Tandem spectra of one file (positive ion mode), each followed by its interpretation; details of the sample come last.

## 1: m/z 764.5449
575.506   100% <C37H67O4+> / 184.073   12% / 747.518   9% <C40H76O10P+ (loss of NH3)>
What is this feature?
PG 34:2, C40H75O10P, [M+NH4]+; phosphatidylglycerol (or its isomer BMP) by its class-specific fragments. tR 5.5 min.

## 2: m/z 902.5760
625.519   100% / 885.552   19% <C47H82O13P+ (loss of NH3)> / 902.578   16% <precursor> / 339.290   8% <C21H39O3+>
Identity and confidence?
C47H85NO13P+; most likely C47H81O13P as [M+NH4]+. No structure assigned. Likely class: Glycerophospholipids. tR 5.4 min.

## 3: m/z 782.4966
522.523   100% <C34H68NO2+> / 597.489   63% <C39H65O4+> / 620.500   61% / 641.519   23% / 207.997   17% / 184.072   17% / 764.523   14% / 311.298   14% / 262.050   9% / 313.273   9% <C19H37O3+> / 575.511   8% / 623.486   5% <C37H67O7+> / 540.526   5% / 764.557   5% / 641.473   5% / 504.375   4% / 723.492   4% <C41H72O8P+ (loss of CHNO2)> / 504.424   4% <C28H58NO6+>
Identity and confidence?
Fragments are those of a phosphatidylserine. Mass fits PS 36:5, C42H72NO10P, as [M+H]+. Sum composition; the individual chains are not resolved. tR 5.4 min.

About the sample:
Organism: Mus musculus
Study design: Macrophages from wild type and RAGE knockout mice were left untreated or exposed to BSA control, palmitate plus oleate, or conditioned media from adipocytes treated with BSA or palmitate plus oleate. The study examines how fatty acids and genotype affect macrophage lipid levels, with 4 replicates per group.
Genotype: RAGE knockout
Material: macrophages
Method: QTOF positive mode
Treatment: palmitate + oleate
Title: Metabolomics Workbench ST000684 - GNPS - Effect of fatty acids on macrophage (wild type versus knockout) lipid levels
Tags: Metabolomics Workbench, ST000684, MS analysis
Repository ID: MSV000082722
